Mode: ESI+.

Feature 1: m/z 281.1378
147.0651:78[C6H11O4+] 136.0837:125 135.0803:999[C9H11O+] 134.0680:30 133.0647:275[C9H9O+] 129.0545:91[C6H9O3+] 119.0855:75[C9H11+] 111.0440:87[C6H7O2+] 108.0888:53 107.0855:502[C8H11+] 91.0389:51[C3H7O3+] 85.0285:98[C4H5O2+] 83.0492:105[C5H7O+] 81.0336:44[C5H5O+]
Annotation: The ion is C15H21O5+. Elutes at 5.4 min.
Possible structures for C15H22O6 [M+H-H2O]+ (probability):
- Cc1ccc(C2OC(CO)C(O)C(C(O)CO)O2)cc1C: 0.09
- Cc1ccc(C2OCC(O)C(C(O)C(O)CO)O2)c(C)c1: 0.05
- none of these: 0.86

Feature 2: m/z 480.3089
465.1804:128 433.1538:105 387.1924:67 377.0909:45 340.2929:284 339.2895:999[C21H39O3+] 331.1302:124 135.1168:58 121.1011:71 109.1012:66[C8H13+] 97.1012:79[C7H13+] 95.0855:108[C7H11+] 83.0856:87[C6H11+] 81.0700:99[C6H9+]
Annotation: LPE 18:1, C23H46NO7P, [M+H]+; lysophosphatidylethanolamine by its class-specific fragments. Double-bond position and branching are not determined. Elutes at 5.4 min.

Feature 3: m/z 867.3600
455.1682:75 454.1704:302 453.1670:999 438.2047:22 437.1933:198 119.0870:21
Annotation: Unknown. Elutes at 5.4 min.

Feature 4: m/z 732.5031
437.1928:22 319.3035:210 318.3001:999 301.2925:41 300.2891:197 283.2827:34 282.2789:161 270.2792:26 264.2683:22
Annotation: No confident match or formula. Elutes at 5.5 min.

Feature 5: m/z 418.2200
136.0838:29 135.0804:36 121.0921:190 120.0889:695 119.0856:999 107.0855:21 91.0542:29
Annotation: Unassigned. Elutes at 5.5 min.

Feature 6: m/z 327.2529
327.2530:639[C19H35O4+ precursor] 271.2264:364[C16H31O3+ loss of C3H4O] 219.2109:162[C16H27+] 137.1324:154[C10H17+] 135.1168:349 123.1168:321 121.1012:328 111.1168:210[C8H15+] 109.1012:619[C8H13+] 107.0856:156[C8H11+] 97.1013:402[C7H13+] 95.0856:999[C7H11+] 83.0857:515[C6H11+] 81.0701:668[C6H9+]
Annotation: The ion is C19H35O4+. Elutes at 5.5 min.

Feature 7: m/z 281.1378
147.0651:79[C6H11O4+] 136.0838:116 135.0804:999[C9H11O+] 133.0648:109[C9H9O+] 129.0546:89[C6H9O3+] 119.0855:74[C9H11+] 111.0441:89[C6H7O2+] 108.0888:55 107.0855:514[C8H11+] 99.0441:26 91.0390:54[C3H7O3+] 85.0285:106[C4H5O2+] 83.0493:100[C5H7O+] 81.0336:40
Annotation: The ion is C15H21O5+. Elutes at 5.5 min.
Possible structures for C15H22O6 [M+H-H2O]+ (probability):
- Cc1ccc(C2OC(CO)C(O)C(C(O)CO)O2)cc1C: 0.09
- Cc1ccc(C2OCC(O)C(C(O)C(O)CO)O2)c(C)c1: 0.05
- none of these: 0.86

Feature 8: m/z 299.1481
282.2787:199 165.0758:137[C6H13O5+] 147.0652:230[C6H11O4+] 136.0838:115 135.0804:999[C9H11O+] 129.0546:450[C6H9O3+] 119.0855:59[C9H11+] 111.0441:269[C6H7O2+] 107.0855:543[C8H11+] 103.0390:88[C4H7O3+] 99.0441:64[C5H7O2+] 87.0441:75[C4H7O2+] 85.0285:220[C4H5O2+] 83.0493:268[C5H7O+]
Annotation: Ion C15H23O6+, likely [M+H]+ of C15H22O6; structure open. Elutes at 5.5 min.
Possible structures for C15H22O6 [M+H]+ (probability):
- Cc1ccc(C2OCC(O)C(C(O)C(O)CO)O2)cc1C: 0.09
- Cc1ccc(C2OC(CO)C(O)C(C(O)CO)O2)cc1C: 0.08
- Cc1ccc(C2OCC(O)C(C(O)C(O)CO)O2)c(C)c1: 0.06
- none of these: 0.77

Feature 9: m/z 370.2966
370.2957:538[C21H40NO4+ precursor] 315.1353:28 311.2211:62[C18H31O4+ loss of C3H9N] 268.2632:45[C17H34NO+] 209.1900:27 191.1798:25 144.1019:35 135.1169:21 109.1013:23 86.0319:48 85.0285:999[C4H5O2+] 84.0809:21
Annotation: Fragments are those of a acylcarnitine. Mass fits CAR 14:1, C21H39NO4, as [M+H]+. The chain is known only by its carbons and double bonds. Elutes at 5.5 min.

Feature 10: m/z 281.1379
147.0652:37 136.0838:58 135.0804:473[C9H11O+] 134.0681:115 133.0648:999[C9H9O+] 129.0547:47[C6H9O3+] 119.0856:38 111.0441:42[C6H7O2+] 108.0889:28 107.0856:256[C8H11+] 105.0699:26 91.0390:28 85.0285:57[C4H5O2+] 83.0493:58[C5H7O+]
Annotation: The ion is C15H21O5+. Elutes at 5.6 min.

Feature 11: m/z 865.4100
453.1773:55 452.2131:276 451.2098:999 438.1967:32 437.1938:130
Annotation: Not annotated. Elutes at 5.6 min.

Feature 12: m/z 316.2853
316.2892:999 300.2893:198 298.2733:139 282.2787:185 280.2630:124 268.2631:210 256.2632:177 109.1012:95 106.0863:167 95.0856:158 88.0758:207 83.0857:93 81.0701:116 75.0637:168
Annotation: Unknown. Elutes at 5.6 min.

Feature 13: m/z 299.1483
282.2787:289 165.0759:140[C6H13O5+] 147.0652:207[C6H11O4+] 136.0838:114 135.0804:999[C9H11O+] 129.0546:428[C6H9O3+] 117.0546:105[C5H9O3+] 111.0441:262[C6H7O2+] 107.0856:563[C8H11+] 103.0390:89[C4H7O3+] 95.0856:88[C7H11+] 87.0442:83[C4H7O2+] 85.0285:242[C4H5O2+] 83.0493:271[C5H7O+]
Annotation: Ion C15H23O6+, likely [M+H]+ of C15H22O6; structure open. Elutes at 5.6 min.
Possible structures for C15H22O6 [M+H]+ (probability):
- Cc1ccc(C2OCC(O)C(C(O)C(O)CO)O2)cc1C: 0.09
- Cc1ccc(C2OC(CO)C(O)C(C(O)CO)O2)cc1C: 0.08
- Cc1ccc(C2OCC(O)C(C(O)C(O)CO)O2)c(C)c1: 0.06
- none of these: 0.77

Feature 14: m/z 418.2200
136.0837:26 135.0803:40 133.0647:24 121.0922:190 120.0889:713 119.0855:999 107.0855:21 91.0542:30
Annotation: No annotation. Elutes at 5.6 min.

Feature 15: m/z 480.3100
465.1803:95 439.1989:49 438.1962:69 433.1542:93 340.2930:303 339.2896:999[C21H39O3+] 331.1299:102 135.1167:56 121.1013:68 109.1012:58[C8H13+] 97.1012:74[C7H13+] 95.0857:104[C7H11+] 83.0857:97[C6H11+] 81.0699:83[C6H9+]
Annotation: [M+H]+ of LPE 18:1, C23H46NO7P (rule-based lipid annotation). Double-bond position and branching are not determined. Elutes at 5.7 min.

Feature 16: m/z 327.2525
327.2526:999[C19H35O4+ precursor] 271.2264:355[C16H31O3+ loss of C3H4O] 268.2633:544 237.2216:370[C16H29O+ loss of C3H6O3] 219.2110:524[C16H27+] 135.1167:561 127.1118:648[C8H15O+] 123.1169:357 121.1012:694 109.1012:795[C8H13+] 97.1012:554[C7H13+] 95.0856:847[C7H11+] 83.0857:572[C6H11+] 81.0701:822[C6H9+]
Annotation: The ion is C19H35O4+. Elutes at 5.7 min.

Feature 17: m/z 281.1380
147.0652:80[C6H11O4+] 136.0838:131 135.0804:999[C9H11O+] 133.0648:245[C9H9O+] 129.0546:100[C6H9O3+] 119.0855:84[C9H11+] 111.0441:88[C6H7O2+] 108.0889:41 107.0856:513[C8H11+] 95.0856:46[C7H11+] 91.0390:59[C3H7O3+] 85.0285:113[C4H5O2+] 83.0493:109[C5H7O+] 81.0337:49[C5H5O+]
Annotation: The ion is C15H21O5+. Elutes at 5.7 min.
Possible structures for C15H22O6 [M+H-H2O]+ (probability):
- Cc1ccc(C2OC(CO)C(O)C(C(O)CO)O2)cc1C: 0.09
- Cc1ccc(C2OCC(O)C(C(O)C(O)CO)O2)c(C)c1: 0.05
- none of these: 0.86

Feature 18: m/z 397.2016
379.3136:22 374.1424:56 373.1397:113 264.2684:91 184.0734:176[C9H12O4+•] 135.0807:24 133.0648:135[C9H9O+] 128.1084:24 120.0888:110 119.0856:999[C9H11+] 111.0440:26 107.0855:21 86.0967:23 83.0493:24
Annotation: The ion is C24H29O5+. Elutes at 5.7 min.
Possible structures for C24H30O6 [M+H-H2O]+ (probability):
- Dimethyldibenzylidene sorbitol, Cc1ccc(C2OC3COC(c4ccc(C)c(C)c4)OC3C(C(O)CO)O2)cc1C: 0.21
- Cc1ccc(C)c(C2OC3COC(c4cc(C)ccc4C)OC3C(C(O)CO)O2)c1: 0.07
- none of these: 0.72

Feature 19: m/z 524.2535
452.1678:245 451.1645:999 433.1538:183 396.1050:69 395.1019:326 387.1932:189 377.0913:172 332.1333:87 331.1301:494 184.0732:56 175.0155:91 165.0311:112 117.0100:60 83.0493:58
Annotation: No confident match or formula. Elutes at 5.7 min.

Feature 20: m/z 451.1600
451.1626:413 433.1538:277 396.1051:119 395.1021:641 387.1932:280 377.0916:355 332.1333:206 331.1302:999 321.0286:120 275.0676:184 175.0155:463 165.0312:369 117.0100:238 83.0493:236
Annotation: Unknown. Elutes at 5.7 min.

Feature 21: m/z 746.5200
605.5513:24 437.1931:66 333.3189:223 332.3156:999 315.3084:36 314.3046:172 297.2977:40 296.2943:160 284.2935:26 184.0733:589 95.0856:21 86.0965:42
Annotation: No annotation. Elutes at 5.7 min.

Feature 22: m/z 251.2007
251.2004:999[C16H27O2+ precursor] 233.1901:295[C16H25O+ loss of H2O] 164.0834:322 137.0962:286[C9H13O+] 135.1168:595 133.1013:248[C10H13+] 121.1012:236 109.1012:406[C8H13+] 107.0855:261[C8H11+] 99.0805:714[C6H11O+] 95.0856:595[C7H11+] 93.0699:303[C7H9+] 85.0649:235[C5H9O+] 81.0701:491[C6H9+]
Annotation: The ion is C16H27O2+. Elutes at 5.7 min.

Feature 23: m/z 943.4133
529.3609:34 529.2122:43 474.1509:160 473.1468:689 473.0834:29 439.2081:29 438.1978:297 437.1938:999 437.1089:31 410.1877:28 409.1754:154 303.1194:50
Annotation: No confident match or formula. Elutes at 5.7 min.

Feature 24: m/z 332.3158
332.3159:999[C19H42NO3+ precursor] 315.3090:72 315.2349:55 314.3049:256[C19H40NO2+ loss of H2O] 297.2977:75 296.2944:259[C19H38NO+ loss of 2 H2O] 284.2944:85[C18H38NO+ loss of CH4O2] 278.2887:42 266.2841:32[C18H36N+ loss of CH6O3] 122.0813:168[C4H12NO3+] 95.0856:46[C7H11+] 88.0758:49[C4H10NO+] 85.1014:40[C6H13+] 81.0700:38[C6H9+]
Annotation: Tentative composition C19H42NO3+. Elutes at 5.7 min.

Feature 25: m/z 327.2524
327.2529:926[C19H35O4+ precursor] 235.2059:165[C16H27O+ loss of C3H8O3] 217.1956:212[C16H25+] 141.1274:305[C9H17O+] 135.1169:232 123.1168:409 121.1012:245 109.1012:565[C8H13+] 107.0856:152[C8H11+] 98.9842:151 97.1013:282[C7H13+] 95.0856:999[C7H11+] 83.0857:270[C6H11+] 81.0701:859[C6H9+]
Annotation: The ion is C19H35O4+. Elutes at 5.8 min.

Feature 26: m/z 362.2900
328.2562:287 327.2530:999[C19H35O4+ loss of H2O + NH3] 235.2059:127[C16H27O+] 230.1173:130 217.1954:162[C16H25+] 207.2109:100 141.1275:141[C9H17O+] 126.0236:223 123.1169:168 109.1013:242[C8H13+] 97.1014:113[C7H13+] 95.0856:347[C7H11+] 83.0858:105[C6H11+] 81.0701:309[C6H9+]
Annotation: Ion C19H40NO5+, likely [M+NH4]+ of C19H36O5; structure open. Elutes at 5.8 min.

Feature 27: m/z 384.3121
384.3114:530[C22H42NO4+ precursor] 369.1834:94 325.2379:43[C19H33O4+ loss of C3H9N] 313.1193:232 257.0564:36 184.0731:50 123.1169:40 119.0856:81[C9H11+] 95.0855:31 86.0320:48 85.0285:999[C4H5O2+] 84.0809:33 83.0493:100[C5H7O+] 81.0701:32
Annotation: Lipid: CAR 15:1 (C22H41NO4, [M+H]+). The chain is known only by its carbons and double bonds. Elutes at 5.8 min.

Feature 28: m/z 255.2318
219.2110:779[C16H27+ loss of 2 H2O] 163.1482:469 149.1326:600 135.1168:767 121.1012:658 109.1012:692[C8H13+] 107.0856:577[C8H11+] 97.1012:862[C7H13+] 97.0648:408[C6H9O+] 95.0856:961[C7H11+] 93.0700:400[C7H9+] 85.1013:502[C6H13+] 83.0857:999[C6H11+] 81.0701:829[C6H9+]
Annotation: The ion is C16H31O2+. Likely class: Fatty Acyls. Elutes at 5.8 min.

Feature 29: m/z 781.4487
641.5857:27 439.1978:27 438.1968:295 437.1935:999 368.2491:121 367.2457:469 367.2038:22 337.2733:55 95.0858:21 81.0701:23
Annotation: No annotation. Elutes at 5.8 min.

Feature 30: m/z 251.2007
251.2006:507[C16H27O2+ precursor] 235.2058:139 217.1954:188 153.1275:142[C10H17O+ loss of C6H10O] 135.1168:165 123.0804:137[C8H11O+] 121.1012:591 113.0961:999[C7H13O+] 109.1012:179[C8H13+] 97.1012:164[C7H13+] 95.0856:383[C7H11+] 93.0699:205[C7H9+] 85.1013:744[C6H13+] 81.0701:270[C6H9+]
Annotation: The ion is C16H27O2+. Elutes at 5.8 min.

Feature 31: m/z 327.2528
327.2525:628[C19H35O4+ precursor] 235.2057:104[C16H27O+ loss of C3H8O3] 229.1795:124[C13H25O3+ loss of C6H10O] 217.1954:146[C16H25+] 137.1325:133[C10H17+] 123.1168:254 121.1012:101 117.0546:999[C5H9O3+] 111.1168:116[C8H15+] 109.1012:508[C8H13+] 97.1012:190[C7H13+] 95.0855:841[C7H11+] 83.0856:211[C6H11+] 81.0700:610[C6H9+]
Annotation: The ion is C19H35O4+. Elutes at 5.8 min.

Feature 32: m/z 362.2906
328.2561:297 327.2527:999[C19H35O4+ loss of H2O + NH3] 235.2058:234[C16H27O+] 217.1952:235[C16H25+] 207.2109:150 137.1325:111 123.1168:196 121.1012:95 111.1168:106[C8H15+] 109.1012:299[C8H13+] 97.1012:119[C7H13+] 95.0855:455[C7H11+] 83.0856:132[C6H11+] 81.0700:326[C6H9+]
Annotation: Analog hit: MG 15:0;O | [M+NH4]+ | delta +12.0000 | +C. 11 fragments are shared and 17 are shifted. Likely C19H36O5, observed as [M+NH4]+. The link is tentative. Elutes at 5.8 min.

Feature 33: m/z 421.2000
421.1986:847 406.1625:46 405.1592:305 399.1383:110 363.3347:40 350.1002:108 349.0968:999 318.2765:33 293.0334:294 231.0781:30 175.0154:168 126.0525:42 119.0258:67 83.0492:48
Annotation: No annotation. Elutes at 5.9 min.

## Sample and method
The study covers: Homo sapiens, Propionibacterium acnes
Mass spectrometer: Q Exactive
Study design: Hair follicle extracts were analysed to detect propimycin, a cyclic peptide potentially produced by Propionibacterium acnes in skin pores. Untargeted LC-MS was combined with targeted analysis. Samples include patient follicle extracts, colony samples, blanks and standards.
Preparation in this study: Hair follicle extracts analysed by LC-MS/MS on a Q Exactive (untargeted); targeted detection on a triple quadrupole.
Dataset: hair follicles propimycin detection
